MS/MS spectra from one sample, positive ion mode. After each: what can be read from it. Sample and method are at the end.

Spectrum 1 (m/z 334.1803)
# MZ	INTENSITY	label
70.0654	13	C4H8N+
72.0811	8	C4H10N+
84.0808	15	C5H10N+
86.0965	100	C5H12N+
120.0812	18	C8H10N+
150.0585	23	C5H12NO2S+
157.1337	69	C8H17N2O+
158.1369	7
185.1289	24	C9H17N2O2+
195.0660	8
Best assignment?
Ion C14H28N3O4S+, likely [M+H]+ of C14H27N3O4S; structure open. Estimated probability 0.97. Eluted at 131 s.
Ranked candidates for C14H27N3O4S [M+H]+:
  Ala-Ile-Met, CCC(C)C(NC(=O)C(C)N)C(=O)NC(CCSC)C(=O)O: 0.30
  Ala-Leu-Met, CSCCC(NC(=O)C(CC(C)C)NC(=O)C(C)N)C(=O)O: 0.08
  none of these: 0.62

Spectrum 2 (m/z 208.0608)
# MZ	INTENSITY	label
120.0447	45	C7H6NO+ loss of C3H4O3
162.0551	100	C9H8NO2+ loss of CH2O2
163.0584	11
190.0503	6	C10H8NO3+ loss of H2O
Which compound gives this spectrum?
Ion C10H10NO4+, likely [M+H]+ of C10H9NO4; structure open. Estimated probability 0.95. Eluted at 114 s.

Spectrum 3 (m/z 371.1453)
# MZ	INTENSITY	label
120.0447	59	C7H6NO+
121.0480	5
162.0551	4	C9H8NO2+
282.0974	100	C13H16NO6+ loss of C3H7NO2
283.1008	16
What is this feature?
Ion C16H23N2O8+, likely [M+H]+ of C16H22N2O8; structure open. Estimated probability 0.99. Eluted at 25 s.
Ranked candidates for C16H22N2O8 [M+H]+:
  CC(NC(=O)c1ccc(NC2OC(CO)C(O)C(O)C2O)cc1)C(=O)O (in silico): 0.21
  none of these: 0.79

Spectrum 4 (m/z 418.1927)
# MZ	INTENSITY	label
85.0285	45	C4H5O2+
97.0285	83	C5H5O2+
117.0548	6
127.0393	7	C6H7O3+
127.0757	5	C7H11O2+
143.0706	100	C7H11O3+
144.0739	7
145.0499	5	C6H9O4+
185.0813	7	C9H13O4+
203.0920	18	C9H15O5+
Identity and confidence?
Level 3: related to the [M+NH4]+ ion of Palatinose, OCC1OC(OCC2OC(O)(CO)C(O)C2O)C(O)C(O)C1O, with +C3H6O (+58.0419 Da). Likely C15H28O12, observed as [M+NH4]+. The scaffold is a hypothesis. Eluted at 18 s.

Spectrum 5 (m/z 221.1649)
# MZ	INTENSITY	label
86.0966	100	C5H12N+
90.9767	48
91.0542	17	C7H7+
119.0858	12	C9H11+
120.0811	55	C8H10N+
134.0605	18	C8H8NO+ loss of C5H13N
163.0391	40
163.1231	52	C10H15N2+ loss of C3H6O
204.1383	42	C13H18NO+ loss of NH3
221.1650	88	C13H21N2O+ precursor
Annotation?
Ion C13H21N2O+, likely [M+H]+ of C13H20N2O; structure open. Likely class: Benzene and substituted derivatives. Estimated probability 0.92. Eluted at 105 s.
Ranked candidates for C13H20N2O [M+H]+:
  N-(5-aminopentyl)-2-phenylacetamide, NCCCCCNC(=O)Cc1ccccc1 (in silico): 0.20
  none of these: 0.80

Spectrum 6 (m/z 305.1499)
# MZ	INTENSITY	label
70.0655	55	C4H8N+
72.0812	3
86.0966	6	C5H12N+
112.0872	29
160.0758	100	C10H10NO+
161.0791	11
181.1059	3
269.1291	4	C16H17N2O2+ loss of 2 H2O
287.1391	27	C16H19N2O3+ loss of H2O
288.1432	4
Identity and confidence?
Ion C16H21N2O4+, likely [M+H]+ of C16H20N2O4; structure open. Likely class: Indoles and derivatives. Estimated probability 0.94. Eluted at 156 s.
Ranked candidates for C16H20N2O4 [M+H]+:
  O=C(O)CCCCC(=O)NCCc1c[nH]c2ccc(O)cc12 (in silico): 0.20
  none of these: 0.80

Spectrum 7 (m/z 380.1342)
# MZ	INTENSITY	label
70.0655	12
86.0965	19
120.0811	27
139.0394	84	C7H7O3+
163.0391	55	C9H7O3+
165.0549	22	C9H9O3+
175.0393	13	C10H7O3+
181.0499	100	C9H9O4+
182.0536	11
235.0603	17	C12H11O5+
Identity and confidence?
The ion is C18H22NO8+. Estimated probability 0.98. Eluted at 139 s.

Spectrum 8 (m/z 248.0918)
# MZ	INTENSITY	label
70.0655	10	C4H8N+
72.0811	6
84.0444	4	C4H6NO+
84.0809	9	C5H10N+
86.0965	7
120.0811	8	C8H10N+
129.1024	4
158.0966	7	C11H12N+ loss of C2H2O4
224.9273	5
248.0918	100	C13H14NO4+ precursor
Which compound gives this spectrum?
The ion is C13H14NO4+. Estimated probability 0.93. Eluted at 26 s.

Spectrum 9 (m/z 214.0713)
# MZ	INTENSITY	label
72.0811	9
86.0966	9
88.0758	31
121.0650	8	C8H9O+ loss of CH3NO4
125.0236	100	C6H5O3+ loss of C3H7NO2
154.0323	18
168.0657	33	C8H10NO3+ loss of CH2O2
168.1019	8
169.0861	8
196.0610	10	C9H10NO4+ loss of H2O
Best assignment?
Ion C9H12NO5+, likely [M+H]+ of C9H11NO5; structure open. Likely class: Carboxylic acids and derivatives. Estimated probability 0.94. Eluted at 59 s.
Ranked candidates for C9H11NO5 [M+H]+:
  CC(NC(=O)c1ccc(CO)o1)C(=O)O (in silico): 0.11
  none of these: 0.89

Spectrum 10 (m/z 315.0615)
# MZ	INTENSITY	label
72.0812	18
86.0966	4
116.0709	4
171.1494	17
199.1449	8
279.0405	22
280.0436	4
297.0509	100	C15H9N2O5+ loss of H2O
298.0543	17
315.0614	26	C15H11N2O6+ precursor
What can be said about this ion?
Ion C15H11N2O6+, likely [M+H]+ of C15H10N2O6; structure open. Estimated probability 0.93. Eluted at 106 s.

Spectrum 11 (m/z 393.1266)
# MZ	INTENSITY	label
84.0809	25	C5H10N+
120.0810	42	C8H10N+
129.1026	29	C6H13N2O+
130.0865	29	C6H12NO2+
143.0319	30	C4H8NaO4+
147.1131	43	C6H15N2O2+
149.0235	60	C8H5O3+
150.0269	36
273.0847	95	C12H14N2NaO4+
393.1266	100	C16H22N2NaO8+ precursor
What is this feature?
Ion C16H22N2NaO8+, likely [M+Na]+ of C16H22N2O8; structure open. This ion alone may not settle the call. Estimated probability 0.90. Eluted at 26 s.

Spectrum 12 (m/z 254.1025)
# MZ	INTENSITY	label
72.0811	9	C4H10N+
76.0396	12	C2H6NO2+
84.0810	14	C5H10N+
86.0965	6	C5H12N+
87.0441	10	C4H7O2+
89.0598	5	C4H9O2+
130.0655	5	C9H8N+
137.0601	100	C8H9O2+
138.0671	8
179.0706	27	C10H11O3+ loss of C2H5NO2
Identity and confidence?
Ion C12H16NO5+, likely [M+H]+ of C12H15NO5; structure open. Likely class: Carboxylic acids and derivatives. Estimated probability 0.90. Eluted at 124 s.
Ranked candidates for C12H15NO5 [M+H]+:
  2-[3-(4-hydroxy-3-methoxyphenyl)propanoylamino]acetic acid, COc1cc(CCC(=O)NCC(=O)O)ccc1O (in silico): 0.15
  none of these: 0.85

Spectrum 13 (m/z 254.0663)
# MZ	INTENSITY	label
86.0965	18
87.0442	10	C4H7O2+
101.0234	16	C4H5O3+
120.0812	16	C8H10N+
136.0398	24	C7H6NO2+
154.0502	42	C7H8NO3+
218.0449	78	C11H8NO4+ loss of 2 H2O
219.0479	10
236.0556	100	C11H10NO5+ loss of H2O
237.0589	11
Which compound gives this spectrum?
Ion C11H12NO6+, likely [M+H]+ of C11H11NO6; structure open. Likely class: Benzene and substituted derivatives. Estimated probability 0.97. Eluted at 131 s.
Ranked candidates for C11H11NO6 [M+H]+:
  5-(3-carboxypropanoylamino)-2-hydroxybenzoic acid, O=C(O)CCC(=O)Nc1ccc(O)c(C(=O)O)c1: 0.49
  4-(3-carboxypropanoylamino)-2-hydroxybenzoic acid, O=C(O)CCC(=O)Nc1ccc(C(=O)O)c(O)c1: 0.12
  none of these: 0.39

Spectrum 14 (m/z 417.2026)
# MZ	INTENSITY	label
70.0655	44	C4H8N+
72.0811	63	C4H10N+
86.0966	47	C5H12N+
123.0444	34	C7H7O2+
129.0551	15	C6H9O3+
165.0549	17	C9H9O3+
236.1283	100	C13H18NO3+
253.1549	90	C13H21N2O3+
254.1587	17
417.2021	33	C22H29N2O6+ precursor
What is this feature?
Ion C22H29N2O6+, likely [M+H]+ of C22H28N2O6; structure open. Likely class: Phenols. Estimated probability 0.93. Eluted at 159 s.
Ranked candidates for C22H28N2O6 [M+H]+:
  O=C(CCc1ccc(O)c(O)c1)NCCCCNC(=O)CCc1ccc(O)c(O)c1 (in silico): 0.20
  O=C(CCc1ccc(O)cc1O)NCCCCNC(=O)CCc1ccc(O)cc1O: 0.04
  none of these: 0.76

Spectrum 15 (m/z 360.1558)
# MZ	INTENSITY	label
86.0965	7	C5H12N+
120.0447	100	C7H6NO+
121.0481	6
129.1025	9	C6H13N2O+
134.0605	25	C8H8NO+
152.0709	94	C8H10NO2+
153.0743	8
209.0926	41	C10H13N2O3+
210.0961	5
271.1079	20	C15H15N2O3+ loss of C3H7NO2
Which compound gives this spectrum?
Ion C18H22N3O5+, likely [M+H]+ of C18H21N3O5; structure open. Estimated probability 0.94. Eluted at 71 s.

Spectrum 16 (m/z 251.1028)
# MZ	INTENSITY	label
120.0446	20	C7H6NO+
121.0286	8	C7H5O2+
162.0550	100	C9H8NO2+ loss of C3H7NO2
163.0583	10
Which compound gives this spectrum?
The ion is C12H15N2O4+. Estimated probability 1.00. Eluted at 118 s.

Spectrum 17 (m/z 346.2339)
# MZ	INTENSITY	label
80.9480	4
86.0965	100	C5H12N+
87.0999	10
130.0312	4
199.1812	32	C11H23N2O+
200.1842	6
215.1392	5	C10H19N2O3+
227.1755	12	C12H23N2O2+
300.1733	4
307.2006	4
Best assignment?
Ion C16H32N3O5+, likely [M+H]+ of C16H31N3O5; structure open. Likely class: Polypeptides. Estimated probability 0.97. Eluted at 98 s.

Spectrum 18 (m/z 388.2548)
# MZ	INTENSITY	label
70.0655	12
72.0811	8
84.0810	8
86.0966	24
89.0598	100	C4H9O2+
116.0708	6
129.1026	7
133.0863	60	C6H13O3+
177.1123	14	C8H17O4+
371.2279	20	C16H35O9+ loss of NH3
Annotation?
The ion is C16H38NO9+. Likely class: Organooxygen compounds. Estimated probability 0.99. Eluted at 143 s.

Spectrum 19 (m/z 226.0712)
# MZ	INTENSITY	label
70.0655	8	C4H8N+
84.0445	8	C4H6NO+
100.1122	13
116.0709	11
153.0423	100	C7H7NO3+•
162.0551	9	C9H8NO2+ loss of CH2O2 + H2O
180.0659	75	C9H10NO3+ loss of CH2O2
181.0693	9
208.0610	8	C10H10NO4+ loss of H2O
226.0712	28	C10H12NO5+ precursor
Best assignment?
Ion C10H12NO5+, likely [M+H]+ of C10H11NO5; structure open. Likely class: Carboxylic acids and derivatives. Estimated probability 0.99. Eluted at 38 s.
Ranked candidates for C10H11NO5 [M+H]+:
  CC(Nc1cc(C(=O)O)ccc1O)C(=O)O: 0.30
  none of these: 0.70

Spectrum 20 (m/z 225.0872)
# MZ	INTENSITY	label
70.0654	22	C4H8N+
84.0445	12	C4H6NO+
120.0811	8	C8H10N+
136.0397	100	C7H6NO2+ loss of C3H7NO2
136.0762	9	C8H10NO+ loss of C2H3NO3
137.0430	9
175.1193	8
178.0727	8
181.0974	14	C9H13N2O2+ loss of CO2
209.0924	41
What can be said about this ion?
Ion C10H13N2O4+, likely [M+H]+ of C10H12N2O4; structure open. Estimated probability 0.97. Eluted at 26 s.

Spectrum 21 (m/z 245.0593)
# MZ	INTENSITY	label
86.0966	5
114.0375	6	C5H8NS+
114.0665	4
142.0325	100	C6H8NOS+
143.0361	6
170.0273	25	C7H8NO2S+ loss of C2H5NO2
199.0542	4	C8H11N2O2S+ loss of CH2O2
227.0486	3
245.0595	8	C9H13N2O4S+ precursor
Best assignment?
Ion C9H13N2O4S+, likely [M+H]+ of C9H12N2O4S; structure open. Likely class: Carboxylic acids and derivatives. Estimated probability 0.94. Eluted at 60 s.
Ranked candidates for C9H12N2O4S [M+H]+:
  O=C(O)CNC(=O)C1CSC2CCC(=O)N21 (in silico): 0.10
  O=C(O)CNC(=O)C12CCC(=O)N1CCS2 (in silico): 0.05
  none of these: 0.85

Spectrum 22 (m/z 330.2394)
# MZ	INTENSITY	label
72.0811	100	C4H10N+
86.0966	67	C5H12N+
98.0966	6	C6H12N+
171.1494	56	C9H19N2O+
172.1528	7
173.1288	58	C8H17N2O2+
185.1653	51	C10H21N2O+
199.1448	25	C10H19N2O2+
201.1237	9	C9H17N2O3+
213.1601	17	C11H21N2O2+
Best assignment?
Ion C16H32N3O4+, likely [M+H]+ of C16H31N3O4; structure open. Estimated probability 0.98. Eluted at 146 s.
Ranked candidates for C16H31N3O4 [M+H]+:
  Val-Val-Ile, CCC(C)C(NC(=O)C(NC(=O)C(N)C(C)C)C(C)C)C(=O)O: 0.30
  Val-Val-Leu, CC(C)CC(NC(=O)C(NC(=O)C(N)C(C)C)C(C)C)C(=O)O: 0.09
  none of these: 0.61

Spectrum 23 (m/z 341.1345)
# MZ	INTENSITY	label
120.0446	45	C7H6NO+
121.0479	3
252.0867	100	C12H14NO5+ loss of C3H7NO2
253.0901	14
What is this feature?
Ion C15H21N2O7+, likely [M+H]+ of C15H20N2O7; structure open. Likely class: Benzene and substituted derivatives. Estimated probability 0.97. Eluted at 30 s.
Ranked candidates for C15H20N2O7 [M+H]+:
  CC(NC(=O)c1ccc(NC2OCC(O)C(O)C2O)cc1)C(=O)O (in silico): 0.15
  O=C(O)CCNC(=O)c1ccc(NC2OCC(O)C(O)C2O)cc1 (in silico): 0.03
  none of these: 0.82

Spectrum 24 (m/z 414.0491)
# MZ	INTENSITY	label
57.0341	11	C3H5O+
70.0655	15
85.0286	100	C4H5O2+
86.0965	15
121.0054	16	C4H6ClO2+
163.0159	19	C6H8ClO3+
180.9821	20	C6H7Cl2O2+
198.9929	84	C6H9Cl2O3+
200.9899	29
216.0189	11	C6H12Cl2NO3+
Best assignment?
The ion is C12H23Cl3NO8+. Likely class: Organooxygen compounds. Estimated probability 1.00. Eluted at 143 s.

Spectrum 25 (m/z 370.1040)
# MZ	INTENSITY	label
70.0655	9	C4H8N+
86.0966	8
120.0445	8	C7H6NO+
136.0761	8	C8H10NO+
262.0612	22	C15H8N3O2+
334.0825	85	C18H12N3O4+ loss of 2 H2O
335.0855	18
352.0930	100	C18H14N3O5+ loss of H2O
353.0964	22
370.1038	45	C18H16N3O6+ precursor
What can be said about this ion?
Ion C18H16N3O6+, likely [M+H]+ of C18H15N3O6; structure open. Estimated probability 0.94. Eluted at 128 s.

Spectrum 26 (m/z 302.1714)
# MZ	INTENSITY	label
72.0811	24	C4H10N+
84.0810	10	C5H10N+
86.0601	9	C4H8NO+
86.0966	100	C5H12N+
132.0659	71	C5H10NO3+
143.1183	34	C7H15N2O+
185.1653	44	C10H21N2O+
189.1238	11	C8H17N2O3+
213.1597	15	C11H21N2O2+ loss of C2H3NO3
223.1081	13	C11H15N2O3+ loss of C2H9NO2
Identity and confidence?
Ion C13H24N3O5+, likely [M+H]+ of C13H23N3O5; structure open. Likely class: Carboxylic acids and derivatives. Estimated probability 0.95. Eluted at 43 s.
Ranked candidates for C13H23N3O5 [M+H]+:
  CCC(C)C(NC(=O)CN)C(=O)N1CC(O)CC1C(=O)O (in silico): 0.15
  CC(C)CC(NC(=O)CN)C(=O)N1CC(O)CC1C(=O)O: 0.13
  none of these: 0.72

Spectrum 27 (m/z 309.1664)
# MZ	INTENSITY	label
84.0809	100	C5H10N+
112.8959	89
128.0709	20	C6H10NO2+
130.0866	64	C6H12NO2+
168.0424	9
225.0224	10
225.1236	19	C11H17N2O3+ loss of CH8O4
258.9639	22
291.1556	10	C12H23N2O6+ loss of H2O
309.1661	49	C12H25N2O7+ precursor
Annotation?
Ion C12H25N2O7+, likely [M+H]+ of C12H24N2O7; structure open. Likely class: Carboxylic acids and derivatives. Estimated probability 0.93. Eluted at 13 s.
Ranked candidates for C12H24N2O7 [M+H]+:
  fructosyl-lysine, NC(CCCCNCC(=O)C(O)C(O)C(O)CO)C(=O)O: 0.11
  NCCCCC(NC(=O)C(O)CC(O)C(O)CO)C(=O)O (in silico): 0.07
  NCCCCC(NCC(=O)C(O)C(O)C(O)CO)C(=O)O: 0.05
  none of these: 0.77

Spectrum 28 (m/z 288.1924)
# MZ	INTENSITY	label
72.0811	32	C4H10N+
86.0966	22	C5H12N+
129.1026	100	C6H13N2O+
130.1059	6
132.1023	13	C6H14NO2+
143.1182	12	C7H15N2O+
157.0973	22
Annotation?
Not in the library, but it fragments like ValylIsoleucine (CCC(C)C(NC(=O)C(N)C(C)C)C(=O)O) offset by +57.0215 = +C2H3NO. Likely C13H25N3O4, observed as [M+H]+. The formula is firmer than the structure. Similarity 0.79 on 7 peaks. Eluted at 128 s.

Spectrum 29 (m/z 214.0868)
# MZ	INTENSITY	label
72.0810	8
86.0966	5
88.0758	21
100.1122	7
154.0654	40	C11H8N+ loss of C2H4O2
168.0810	100	C12H10N+ loss of CH2O2
169.0847	12
172.0760	10	C11H10NO+ loss of C2H2O
196.0762	11	C13H10NO+ loss of H2O
214.0867	27	C13H12NO2+ precursor
What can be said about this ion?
The ion is C13H12NO2+. Estimated probability 1.00. Eluted at 138 s.

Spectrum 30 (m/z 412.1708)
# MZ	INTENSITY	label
86.0966	13	C5H12N+
120.0446	62	C7H6NO+
126.0554	29	C6H8NO2+
138.0553	100	C7H8NO2+
144.0660	28	C6H10NO3+
168.0658	31	C8H10NO3+
186.0767	25	C8H12NO4+
204.0872	36	C8H14NO5+
209.0710	14	C13H9N2O+
287.1029	15	C15H15N2O4+
Which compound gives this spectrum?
Ion C18H26N3O8+, likely [M+H]+ of C18H25N3O8; structure open. Estimated probability 0.94. Eluted at 36 s.
Ranked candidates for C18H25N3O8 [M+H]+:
  CC(=O)NC1C(Nc2ccccc2C(=O)NC(C)C(=O)O)OC(CO)C(O)C1O (in silico): 0.20
  none of these: 0.80

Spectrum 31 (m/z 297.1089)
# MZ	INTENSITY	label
56.0500	6	C3H6N+
70.0655	5	C4H8N+
74.0603	100	C3H8NO+
86.0966	5	C5H12N+
87.0442	6	C4H7O2+
116.0709	32	C5H10NO2+
120.0810	4	C8H10N+
126.0553	5	C6H8NO2+
144.0660	27	C6H10NO3+
232.9238	6
What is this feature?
Ion C13H17N2O6+, likely [M+H]+ of C13H16N2O6; structure open. Estimated probability 0.94. Eluted at 96 s.

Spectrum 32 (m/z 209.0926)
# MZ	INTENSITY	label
62.0605	22	C2H8NO+
107.0493	18	C7H7O+
120.0447	100	C7H6NO+ loss of C3H7NO2
121.0480	9
What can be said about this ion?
The ion is C10H13N2O3+. Estimated probability 1.00. Eluted at 74 s.
Ranked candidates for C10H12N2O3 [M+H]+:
  2-[(4-aminobenzoyl)amino]propanoic acid, CC(NC(=O)c1ccc(N)cc1)C(=O)O: 0.08
  4-Aminobenzoyl-(beta)-alanine, Nc1ccc(C(=O)NCCC(=O)O)cc1: 0.08
  none of these: 0.84

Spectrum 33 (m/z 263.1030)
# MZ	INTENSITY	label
70.0655	13	C4H8N+
86.0965	9
116.0708	92	C5H10NO2+
120.0811	74	C8H10N+
157.0762	39	C10H9N2+
158.0601	5	C10H8NO+
175.0871	18	C10H11N2O+ loss of C3H4O3
176.0709	100	C10H10NO2+ loss of C3H5NO2
203.0824	9	C11H11N2O2+ loss of C2H4O2
221.0923	10	C11H13N2O3+ loss of C2H2O
What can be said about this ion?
The ion is C13H15N2O4+. Estimated probability 0.92. Eluted at 135 s.
Ranked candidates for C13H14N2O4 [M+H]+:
  CC(=O)N1C(C(=O)O)CC2(O)c3ccccc3NC12: 0.15
  none of these: 0.85

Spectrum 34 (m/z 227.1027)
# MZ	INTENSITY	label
70.0655	100	C4H8N+
84.0445	27	C4H6NO+
100.1122	38
113.9639	9
116.0708	26	C5H10NO2+
129.1026	15	C6H13N2O+ loss of C4H2O3
139.0393	15	C7H7O3+ loss of C3H8N2O
181.0974	37	C9H13N2O2+ loss of CH2O2
209.0923	50	C10H13N2O3+ loss of H2O
227.1021	10	C10H15N2O4+ precursor
What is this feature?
Ion C10H15N2O4+, likely [M+H]+ of C10H14N2O4; structure open. Likely class: Carboxylic acids and derivatives. Estimated probability 0.90. Eluted at 36 s.
Ranked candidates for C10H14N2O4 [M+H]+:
  Cyclo(Pro-Glu), O=C(O)CCC1NC(=O)C2CCCN2C1=O: 0.10
  none of these: 0.90

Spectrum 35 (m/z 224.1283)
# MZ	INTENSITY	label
108.0446	11	C6H6NO+
121.0287	7	C7H5O2+
153.0423	25	C7H7NO3+•
155.9750	9
165.0549	100	C9H9O3+ loss of C3H9N
166.0581	9
177.9568	7
180.0659	26	C9H10NO3+ loss of C3H8
200.9733	7
224.1283	24	C12H18NO3+ precursor
What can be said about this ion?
The ion is C12H18NO3+. Possibly formed in the source. Estimated probability 0.98. Eluted at 41 s.

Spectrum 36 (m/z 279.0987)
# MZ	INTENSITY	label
86.0966	9
120.0447	17	C7H6NO+
120.0811	12	C8H10N+
190.0504	100	C10H8NO3+ loss of C3H7NO2
191.0538	12
204.0441	10
218.0449	8	C11H8NO4+ loss of C2H7NO
236.0556	11	C11H10NO5+ loss of C2H5N
261.0873	30	C13H13N2O4+ loss of H2O
279.0968	25	C13H15N2O5+ precursor
Best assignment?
Ion C13H15N2O5+, likely [M+H]+ of C13H14N2O5; structure open. Estimated probability 0.91. Eluted at 151 s.

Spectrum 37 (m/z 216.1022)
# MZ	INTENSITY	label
72.0811	6
96.0445	24	C5H6NO+
114.0375	7
120.0813	6	C8H10N+ loss of C5H4O2
121.0651	100	C8H9O+ loss of C5H5NO
122.0683	9
130.0504	6
148.0610	6
198.0770	5
216.1022	40	C13H14NO2+ precursor
What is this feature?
The ion is C13H14NO2+. Estimated probability 1.00. Eluted at 45 s.

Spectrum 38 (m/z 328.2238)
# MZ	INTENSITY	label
70.0655	77	C4H8N+
72.0811	62	C4H10N+
84.0809	17	C5H10N+
86.0966	100	C5H12N+
116.0709	13	C5H10NO2+
120.0811	17	C8H10N+
169.1337	27	C9H17N2O+
185.1653	51	C10H21N2O+
213.1604	23	C11H21N2O2+
215.1390	24	C10H19N2O3+
Annotation?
Ion C16H30N3O4+, likely [M+H]+ of C16H29N3O4; structure open. Likely class: Carboxylic acids and derivatives. Estimated probability 0.97. Eluted at 138 s.
Ranked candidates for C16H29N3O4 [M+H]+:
  Ile-Val-Pro, CCC(C)C(N)C(=O)NC(C(=O)N1CCCC1C(=O)O)C(C)C: 0.08
  Leu-Val-Pro, CC(C)CC(N)C(=O)NC(C(=O)N1CCCC1C(=O)O)C(C)C: 0.05
  none of these: 0.87

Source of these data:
Species: Homo sapiens
Instrument: Q Exactive
Study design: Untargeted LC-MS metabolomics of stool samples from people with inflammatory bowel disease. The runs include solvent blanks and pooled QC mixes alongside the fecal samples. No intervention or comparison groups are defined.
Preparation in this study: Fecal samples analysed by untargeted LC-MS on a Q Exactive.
Material: feces
Clinical group: inflammatory bowel disease
Title: IBD Stool Samples Metabolomics
